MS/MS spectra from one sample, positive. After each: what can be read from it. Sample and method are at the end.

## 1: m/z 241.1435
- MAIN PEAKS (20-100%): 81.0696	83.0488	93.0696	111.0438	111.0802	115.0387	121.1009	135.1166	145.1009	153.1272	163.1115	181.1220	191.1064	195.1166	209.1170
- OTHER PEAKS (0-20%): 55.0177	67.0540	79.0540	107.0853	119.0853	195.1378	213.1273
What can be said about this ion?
The ion is C13H21O4+. Estimated probability 0.99. RT = 414 s.
Fragment ions: 55.0177 = C3H3O+; 67.0540 = C5H7+; 79.0540 = C6H7+; 81.0696 = C6H9+; 83.0488 = C5H7O+; 93.0696 = C7H9+; 107.0853 = C8H11+; 111.0438 = C6H7O2+; 111.0802 = C7H11O+; 115.0387 = C5H7O3+; 119.0853 = C9H11+; 121.1009 = C9H13+; 135.1166 = C10H15+; 145.1009 = C11H13+ loss of C2H8O4; 153.1272 = C10H17O+ loss of C3H4O3; 163.1115 = C11H15O+ loss of C2H6O3; 181.1220 = C11H17O2+ loss of C2H4O2; 191.1064 = C12H15O2+ loss of CH6O2; 195.1378 = C12H19O2+ loss of CH2O2; 209.1170 = C12H17O3+ loss of CH4O
Chance of each structure for C13H20O4 [M+H]+: methyl 7-(3-hydroxy-5-oxocyclopenten-1-yl)heptanoate, COC(=O)CCCCCCC1=CC(O)CC1=O 9%; methyl 7-(2,5-dioxocyclopentyl)heptanoate, COC(=O)CCCCCCC1C(=O)CCC1=O 9%; methyl 7-(2-methyl-5-oxo-2H-furan-4-yl)heptanoate, COC(=O)CCCCCCC1=CC(C)OC1=O 4%; methyl 7-(4-hydroxy-5-oxocyclopenten-1-yl)heptanoate, COC(=O)CCCCCCC1=CCC(O)C1=O 4%; something else 74%

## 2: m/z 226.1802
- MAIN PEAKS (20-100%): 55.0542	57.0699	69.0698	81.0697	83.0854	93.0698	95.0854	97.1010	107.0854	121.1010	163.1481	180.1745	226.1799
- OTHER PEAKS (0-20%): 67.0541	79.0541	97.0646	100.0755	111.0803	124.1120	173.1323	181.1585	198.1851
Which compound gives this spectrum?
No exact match. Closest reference: FA 13:1;O2 ([M+H-H2O]+ 227.1642), shifted by -0.9840 (+HN -O). Ion formula C13H24NO2+. Reads as O replaced by NH (such as acid to amide). The link is tentative. RT = 415 s.
Fragment ions: 55.0542 = C4H7+; 57.0699 = C4H9+; 67.0541 = C5H7+; 69.0698 = C5H9+; 79.0541 = C6H7+; 81.0697 = C6H9+; 83.0854 = C6H11+; 93.0698 = C7H9+; 95.0854 = C7H11+; 97.0646 = C6H9O+; 97.1010 = C7H13+; 100.0755 = C5H10NO+; 107.0854 = C8H11+; 111.0803 = C7H11O+; 121.1010 = C9H13+; 124.1120 = C8H14N+; 163.1481 = C12H19+ loss of CH5NO2; 180.1745 = C12H22N+ loss of CH2O2; 181.1585 = C12H21O+ loss of CH3NO; 226.1799 = C13H24NO2+ precursor

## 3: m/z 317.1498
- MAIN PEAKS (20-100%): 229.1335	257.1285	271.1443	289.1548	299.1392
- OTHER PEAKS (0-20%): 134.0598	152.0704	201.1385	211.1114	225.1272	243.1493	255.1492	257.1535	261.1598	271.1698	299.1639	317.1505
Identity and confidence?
The ion is C17H21N2O4+. Estimated probability 0.99. RT = 415 s.
Fragment ions: 134.0598 = C8H8NO+; 152.0704 = C8H10NO2+; 229.1335 = C14H17N2O+ loss of C3H4O3; 243.1493 = C15H19N2O+ loss of C2H2O3; 255.1492 = C16H19N2O+ loss of CH2O3; 257.1285 = C15H17N2O2+ loss of C2H4O2; 271.1443 = C16H19N2O2+ loss of CH2O2; 289.1548 = C16H21N2O3+ loss of CO; 299.1392 = C17H19N2O3+ loss of H2O; 317.1505 = C17H21N2O4+ precursor

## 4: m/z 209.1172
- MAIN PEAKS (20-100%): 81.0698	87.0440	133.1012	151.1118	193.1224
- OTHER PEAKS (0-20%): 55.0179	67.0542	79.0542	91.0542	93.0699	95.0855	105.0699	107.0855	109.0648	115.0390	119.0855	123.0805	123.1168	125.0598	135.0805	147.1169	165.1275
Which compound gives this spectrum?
The ion is C12H17O3+. Estimated probability 0.99. RT = 415 s.
Fragment ions: 55.0179 = C3H3O+; 67.0542 = C5H7+; 79.0542 = C6H7+; 81.0698 = C6H9+; 87.0440 = C4H7O2+; 91.0542 = C7H7+; 93.0699 = C7H9+; 95.0855 = C7H11+; 105.0699 = C8H9+; 107.0855 = C8H11+; 109.0648 = C7H9O+; 115.0390 = C5H7O3+ loss of C7H10; 119.0855 = C9H11+ loss of C3H6O3; 123.0805 = C8H11O+ loss of C4H6O2; 123.1168 = C9H15+ loss of C3H2O3; 125.0598 = C7H9O2+ loss of C5H8O; 133.1012 = C10H13+ loss of C2H4O3; 135.0805 = C9H11O+ loss of C3H6O2; 147.1169 = C11H15+ loss of CH2O3; 151.1118 = C10H15O+ loss of C2H2O2; 165.1275 = C11H17O+ loss of CO2

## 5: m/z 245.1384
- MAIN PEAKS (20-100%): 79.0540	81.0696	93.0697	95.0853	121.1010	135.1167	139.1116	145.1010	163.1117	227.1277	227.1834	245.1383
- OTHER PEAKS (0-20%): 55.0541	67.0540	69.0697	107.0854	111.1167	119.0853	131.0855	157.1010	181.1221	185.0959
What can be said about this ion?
The ion is C12H21O5+. Estimated probability 1.00. RT = 416 s.
Fragment ions: 55.0541 = C4H7+; 67.0540 = C5H7+; 69.0697 = C5H9+; 79.0540 = C6H7+; 81.0696 = C6H9+; 93.0697 = C7H9+; 95.0853 = C7H11+; 107.0854 = C8H11+; 111.1167 = C8H15+; 119.0853 = C9H11+; 121.1010 = C9H13+; 131.0855 = C10H11+; 135.1167 = C10H15+; 139.1116 = C9H15O+; 145.1010 = C11H13+; 163.1117 = C11H15O+ loss of CH6O4; 181.1221 = C11H17O2+ loss of CH2O2 + H2O; 227.1277 = C12H19O4+ loss of H2O; 245.1383 = C12H21O5+ precursor

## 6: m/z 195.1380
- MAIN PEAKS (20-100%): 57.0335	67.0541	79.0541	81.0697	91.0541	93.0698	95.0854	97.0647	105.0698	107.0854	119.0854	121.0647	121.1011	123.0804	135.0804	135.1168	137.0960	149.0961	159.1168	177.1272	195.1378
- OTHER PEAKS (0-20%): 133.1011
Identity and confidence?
The ion is C12H19O2+. Estimated probability 1.00. RT = 417 s.
Fragment ions: 57.0335 = C3H5O+; 67.0541 = C5H7+; 79.0541 = C6H7+; 81.0697 = C6H9+; 91.0541 = C7H7+; 93.0698 = C7H9+; 95.0854 = C7H11+; 97.0647 = C6H9O+ loss of C6H10O; 105.0698 = C8H9+ loss of C4H10O2; 107.0854 = C8H11+ loss of C4H8O2; 119.0854 = C9H11+ loss of C3H8O2; 121.0647 = C8H9O+ loss of C4H10O; 121.1011 = C9H13+ loss of C3H6O2; 123.0804 = C8H11O+ loss of C4H8O; 133.1011 = C10H13+ loss of C2H6O2; 135.0804 = C9H11O+ loss of C3H8O; 135.1168 = C10H15+ loss of C2H4O2; 137.0960 = C9H13O+ loss of C3H6O; 149.0961 = C10H13O+ loss of C2H6O; 159.1168 = C12H15+ loss of 2 H2O; 177.1272 = C12H17O+ loss of H2O; 195.1378 = C12H19O2+ precursor

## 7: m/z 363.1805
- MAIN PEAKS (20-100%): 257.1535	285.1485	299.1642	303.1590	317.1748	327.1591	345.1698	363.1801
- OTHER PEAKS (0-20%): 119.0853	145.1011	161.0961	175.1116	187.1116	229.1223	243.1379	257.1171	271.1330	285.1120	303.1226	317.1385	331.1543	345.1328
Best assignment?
The ion is C20H27O6+. Estimated probability 1.00. RT = 417 s.
Fragment ions: 119.0853 = C9H11+; 145.1011 = C11H13+; 161.0961 = C11H13O+; 175.1116 = C12H15O+; 187.1116 = C13H15O+; 229.1223 = C15H17O2+; 243.1379 = C16H19O2+; 257.1171 = C16H17O3+; 257.1535 = C17H21O2+; 271.1330 = C17H19O3+ loss of C3H8O3; 285.1120 = C17H17O4+ loss of C3H10O2; 285.1485 = C18H21O3+ loss of C2H6O3; 299.1642 = C19H23O3+ loss of CH2O2 + H2O; 303.1226 = C17H19O5+ loss of C3H8O; 303.1590 = C18H23O4+ loss of C2H4O2; 317.1385 = C18H21O5+ loss of C2H6O; 317.1748 = C19H25O4+ loss of CH2O2; 327.1591 = C20H23O4+ loss of 2 H2O; 331.1543 = C19H23O5+ loss of CH4O; 345.1698 = C20H25O5+ loss of H2O; 363.1801 = C20H27O6+ precursor

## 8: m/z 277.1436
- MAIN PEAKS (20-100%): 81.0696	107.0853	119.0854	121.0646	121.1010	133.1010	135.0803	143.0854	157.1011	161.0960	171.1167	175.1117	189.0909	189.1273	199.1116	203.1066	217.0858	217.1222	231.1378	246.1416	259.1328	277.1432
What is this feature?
The ion is C16H21O4+. Estimated probability 1.00. RT = 417 s.
Fragment ions: 81.0696 = C6H9+; 107.0853 = C8H11+; 119.0854 = C9H11+; 121.0646 = C8H9O+; 121.1010 = C9H13+; 133.1010 = C10H13+; 135.0803 = C9H11O+; 143.0854 = C11H11+; 157.1011 = C12H13+; 161.0960 = C11H13O+; 171.1167 = C13H15+; 175.1117 = C12H15O+; 189.0909 = C12H13O2+ loss of C4H8O2; 189.1273 = C13H17O+ loss of C3H4O3; 199.1116 = C14H15O+ loss of C2H6O3; 203.1066 = C13H15O2+ loss of C3H6O2; 217.0858 = C13H13O3+ loss of C3H8O; 217.1222 = C14H17O2+ loss of C2H4O2; 231.1378 = C15H19O2+ loss of CH2O2; 259.1328 = C16H19O3+ loss of H2O; 277.1432 = C16H21O4+ precursor

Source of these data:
Acquired on: Orbitrap Fusion Lumos
Preparation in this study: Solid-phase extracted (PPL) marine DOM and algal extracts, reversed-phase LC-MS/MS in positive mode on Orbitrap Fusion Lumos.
Run details: material: algal extract mixed with marine dissolved organic matter; method: positive mode, MS2, Orbitrap Fusion Lumos
Title: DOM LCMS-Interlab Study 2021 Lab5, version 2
